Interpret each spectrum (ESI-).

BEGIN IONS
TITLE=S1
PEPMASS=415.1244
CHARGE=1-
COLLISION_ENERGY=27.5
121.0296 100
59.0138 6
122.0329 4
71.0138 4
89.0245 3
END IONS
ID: Likely formula C18H24O11 ([M-H]-, ion C18H23O11-). Likely class: Organooxygen compounds. Confidence 0.96.
Possible structures for C18H24O11 [M-H]- (probability): Paeonicluside, O=Cc1ccccc1OC1OC(COC2OCC(O)C(O)C2O)C(O)C(O)C1O, p=0.10 | O=C(OC1OC(COC2OCC(O)C(O)C2O)C(O)C(O)C1O)c1ccccc1, p=0.04 | none of these, p=0.86
Peaks: 121.0296 C7H5O2- | 59.0138 C2H3O2-

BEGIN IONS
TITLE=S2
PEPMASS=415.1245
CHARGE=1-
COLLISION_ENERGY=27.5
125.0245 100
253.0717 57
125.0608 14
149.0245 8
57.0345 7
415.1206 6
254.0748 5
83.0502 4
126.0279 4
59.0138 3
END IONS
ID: Likely formula C18H24O11 ([M-H]-, ion C18H23O11-). Confidence 0.98.
Peaks: 415.1206 C18H23O11- precursor | 253.0717 C12H13O6- | 149.0245 C8H5O3- | 125.0608 C7H9O2- | 125.0245 C6H5O3- | 83.0502 C5H7O- | 57.0345 C3H5O-

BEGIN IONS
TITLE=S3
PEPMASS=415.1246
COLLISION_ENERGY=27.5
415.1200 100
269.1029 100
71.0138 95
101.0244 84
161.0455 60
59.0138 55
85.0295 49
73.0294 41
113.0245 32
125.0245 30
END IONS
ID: No confident match or formula.

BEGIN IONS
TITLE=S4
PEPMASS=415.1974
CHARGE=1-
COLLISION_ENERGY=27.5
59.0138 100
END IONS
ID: The ion is best explained as C20H31O9-.
Peaks: 59.0138 C2H3O2-

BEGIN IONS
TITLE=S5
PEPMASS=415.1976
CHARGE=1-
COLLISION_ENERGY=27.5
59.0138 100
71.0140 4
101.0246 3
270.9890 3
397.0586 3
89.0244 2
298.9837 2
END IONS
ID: Ion formula C20H31O9-; adduct and structure open. Confidence 1.00.
Peaks: 59.0138 C2H3O2-

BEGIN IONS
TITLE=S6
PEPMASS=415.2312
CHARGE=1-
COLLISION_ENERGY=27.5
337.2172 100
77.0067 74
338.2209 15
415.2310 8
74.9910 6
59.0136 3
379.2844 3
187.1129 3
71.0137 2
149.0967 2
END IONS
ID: Ion formula C25H35O3S-; adduct and structure open. Confidence 0.92.
Peaks: 415.2310 C25H35O3S- precursor | 337.2172 C23H29O2- (loss of C2H6OS) | 77.0067 C2H5OS- | 74.9910 C2H3OS-

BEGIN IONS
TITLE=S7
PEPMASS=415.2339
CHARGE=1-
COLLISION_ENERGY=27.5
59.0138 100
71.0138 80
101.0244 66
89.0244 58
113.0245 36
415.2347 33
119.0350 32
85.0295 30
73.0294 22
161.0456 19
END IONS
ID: Likely formula C21H36O8 ([M-H]-, ion C21H35O8-). Likely class: Prenol lipids. Confidence 0.97.
Peaks: 415.2347 C21H35O8- precursor | 161.0456 C6H9O5- | 119.0350 C4H7O4- | 113.0245 C5H5O3- | 101.0244 C4H5O3- | 89.0244 C3H5O3- | 85.0295 C4H5O2- | 73.0294 C3H5O2- | 71.0138 C3H3O2- | 59.0138 C2H3O2-

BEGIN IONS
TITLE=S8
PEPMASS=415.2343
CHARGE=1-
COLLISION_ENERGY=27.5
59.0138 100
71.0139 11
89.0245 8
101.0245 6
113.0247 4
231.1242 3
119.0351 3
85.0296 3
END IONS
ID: Likely formula C21H36O8 ([M-H]-, ion C21H35O8-). Confidence 0.96.
Peaks: 101.0245 C4H5O3- | 89.0245 C3H5O3- | 71.0139 C3H3O2- | 59.0138 C2H3O2-

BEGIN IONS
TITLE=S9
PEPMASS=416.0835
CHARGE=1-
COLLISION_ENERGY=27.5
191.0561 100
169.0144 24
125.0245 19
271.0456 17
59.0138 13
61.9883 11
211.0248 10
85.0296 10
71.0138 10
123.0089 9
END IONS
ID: Ion formula probably C16H18NO12-. Confidence 0.83.
Peaks: 271.0456 C11H11O8- | 211.0248 C9H7O6- | 191.0561 C7H11O6- | 169.0144 C7H5O5- | 125.0245 C6H5O3- | 85.0296 C4H5O2- | 71.0138 C3H3O2- | 59.0138 C2H3O2-

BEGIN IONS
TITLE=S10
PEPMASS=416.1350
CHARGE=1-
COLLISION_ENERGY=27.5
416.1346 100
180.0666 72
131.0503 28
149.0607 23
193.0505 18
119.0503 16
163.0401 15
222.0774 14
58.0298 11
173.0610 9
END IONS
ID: Likely formula C21H23NO8 ([M-H]-, ion C21H22NO8-). Likely class: Carboxylic acids and derivatives. Confidence 0.99.
Peaks: 416.1346 C21H22NO8- precursor | 222.0774 C11H12NO4- | 193.0505 C10H9O4- | 180.0666 C9H10NO3- | 173.0610 C11H9O2- | 163.0401 C9H7O3- | 149.0607 C9H9O2- | 131.0503 C9H7O- | 119.0503 C8H7O- | 58.0298 C2H4NO-

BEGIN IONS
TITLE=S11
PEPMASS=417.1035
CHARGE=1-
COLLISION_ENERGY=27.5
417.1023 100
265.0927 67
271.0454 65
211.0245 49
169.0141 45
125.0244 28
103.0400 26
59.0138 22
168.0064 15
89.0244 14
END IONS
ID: Likely formula C17H22O12 ([M-H]-, ion C17H21O12-). Confidence 0.99.
Possible structures for C17H22O12 [M-H]- (probability): CC(C)(OC1OC(COC(=O)c2cc(O)c(O)c(O)c2)C(O)C(O)C1O)C(=O)O (in silico), p=0.18 | none of these, p=0.82
Peaks: 417.1023 C17H21O12- precursor | 271.0454 C11H11O8- | 265.0927 C10H17O8- | 211.0245 C9H7O6- | 169.0141 C7H5O5- | 168.0064 C7H4O5-• | 125.0244 C6H5O3- | 103.0400 C4H7O3- | 89.0244 C3H5O3- | 59.0138 C2H3O2-

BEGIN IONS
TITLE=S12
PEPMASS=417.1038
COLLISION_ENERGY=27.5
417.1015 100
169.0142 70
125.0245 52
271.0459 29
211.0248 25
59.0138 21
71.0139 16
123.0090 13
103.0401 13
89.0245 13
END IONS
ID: No confident match or formula.

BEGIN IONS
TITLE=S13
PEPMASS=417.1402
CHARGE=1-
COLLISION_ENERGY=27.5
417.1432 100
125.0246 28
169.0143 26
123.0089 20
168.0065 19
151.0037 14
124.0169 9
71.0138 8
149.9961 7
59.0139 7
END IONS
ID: Likely formula C18H26O11 ([M-H]-, ion C18H25O11-). Likely class: Fatty Acyls. Confidence 0.99.
Possible structures for C18H26O11 [M-H]- (probability): CC(O)CC(C)OC1OC(COC(=O)c2cc(O)c(O)c(O)c2)C(O)C(O)C1O (in silico), p=0.11 | none of these, p=0.89
Peaks: 417.1432 C18H25O11- precursor | 169.0143 C7H5O5- | 168.0065 C7H4O5-• | 125.0246 C6H5O3- | 124.0169 C6H4O3-• | 71.0138 C3H3O2- | 59.0139 C2H3O2-

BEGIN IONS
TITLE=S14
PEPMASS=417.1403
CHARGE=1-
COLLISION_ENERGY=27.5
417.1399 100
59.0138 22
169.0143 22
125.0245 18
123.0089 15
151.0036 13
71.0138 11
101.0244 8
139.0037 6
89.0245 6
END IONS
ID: Likely formula C18H26O11 ([M-H]-, ion C18H25O11-). Likely class: Fatty Acyls. Confidence 0.99.
Possible structures for C18H26O11 [M-H]- (probability): CC(O)CC(C)OC1OC(COC(=O)c2cc(O)c(O)c(O)c2)C(O)C(O)C1O (in silico), p=0.11 | none of these, p=0.89
Peaks: 417.1399 C18H25O11- precursor | 169.0143 C7H5O5- | 125.0245 C6H5O3- | 101.0244 C4H5O3- | 89.0245 C3H5O3- | 71.0138 C3H3O2- | 59.0138 C2H3O2-

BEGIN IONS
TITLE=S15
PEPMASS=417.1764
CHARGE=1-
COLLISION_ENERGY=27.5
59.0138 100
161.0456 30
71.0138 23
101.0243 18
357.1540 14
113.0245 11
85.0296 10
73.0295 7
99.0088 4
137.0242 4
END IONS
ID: Ion formula C19H29O10-; adduct and structure open. Confidence 1.00.
Peaks: 161.0456 C6H9O5- | 137.0242 C7H5O3- | 113.0245 C5H5O3- | 101.0243 C4H5O3- | 99.0088 C4H3O3- | 85.0296 C4H5O2- | 73.0295 C3H5O2- | 71.0138 C3H3O2- | 59.0138 C2H3O2-

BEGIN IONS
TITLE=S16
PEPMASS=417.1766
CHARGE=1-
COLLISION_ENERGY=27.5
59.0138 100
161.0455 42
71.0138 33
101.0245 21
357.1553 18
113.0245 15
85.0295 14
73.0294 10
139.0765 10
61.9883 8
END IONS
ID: Ion formula C19H29O10-; adduct and structure open. Confidence 1.00.
Peaks: 357.1553 C17H25O8- (loss of C2H4O2) | 161.0455 C6H9O5- | 139.0765 C8H11O2- | 113.0245 C5H5O3- | 101.0245 C4H5O3- | 85.0295 C4H5O2- | 73.0294 C3H5O2- | 71.0138 C3H3O2- | 59.0138 C2H3O2-

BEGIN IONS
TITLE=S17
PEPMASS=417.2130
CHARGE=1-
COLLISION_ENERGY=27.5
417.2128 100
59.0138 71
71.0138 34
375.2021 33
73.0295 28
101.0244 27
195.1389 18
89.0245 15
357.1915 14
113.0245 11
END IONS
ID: Ion formula C20H33O9-; adduct and structure open. Likely class: Fatty Acyls. Confidence 1.00.
Peaks: 417.2128 C20H33O9- precursor | 375.2021 C18H31O8- (loss of C2H2O) | 357.1915 C18H29O7- (loss of C2H4O2) | 195.1389 C12H19O2- | 113.0245 C5H5O3- | 101.0244 C4H5O3- | 89.0245 C3H5O3- | 73.0295 C3H5O2- | 71.0138 C3H3O2- | 59.0138 C2H3O2-

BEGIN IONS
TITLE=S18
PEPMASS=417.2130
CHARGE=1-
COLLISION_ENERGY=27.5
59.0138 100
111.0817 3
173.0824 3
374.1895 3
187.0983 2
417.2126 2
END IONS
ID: Ion formula probably C20H33O9-. Confidence 0.66.
Peaks: 417.2126 C20H33O9- precursor | 59.0138 C2H3O2-

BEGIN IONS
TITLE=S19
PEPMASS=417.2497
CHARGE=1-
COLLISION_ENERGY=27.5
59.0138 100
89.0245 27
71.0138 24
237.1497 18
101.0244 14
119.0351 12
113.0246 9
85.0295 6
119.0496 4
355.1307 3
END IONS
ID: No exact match. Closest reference: Linarionoside B, CC1=C(CCC(C)OC2OC(CO)C(O)C(O)C2O)C(C)(C)CC(O)C1 ([M-H]- 373.2232), shifted by +44.0262 (+C2H4O). 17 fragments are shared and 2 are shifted. That gives C21H38O8 ([M-H]-). The scaffold is a hypothesis.
Peaks: 119.0351 C4H7O4- | 113.0246 C5H5O3- | 101.0244 C4H5O3- | 89.0245 C3H5O3- | 85.0295 C4H5O2- | 71.0138 C3H3O2- | 59.0138 C2H3O2-

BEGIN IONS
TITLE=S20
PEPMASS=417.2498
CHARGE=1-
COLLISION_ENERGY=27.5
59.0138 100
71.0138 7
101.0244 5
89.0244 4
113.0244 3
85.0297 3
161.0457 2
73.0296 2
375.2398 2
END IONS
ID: Ion formula C21H37O8-; adduct and structure open. Confidence 0.99.
Peaks: 101.0244 C4H5O3- | 71.0138 C3H3O2- | 59.0138 C2H3O2-

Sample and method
Source given for the study: Toxicodendron succedaneum
MS platform: Q Exactive
Project: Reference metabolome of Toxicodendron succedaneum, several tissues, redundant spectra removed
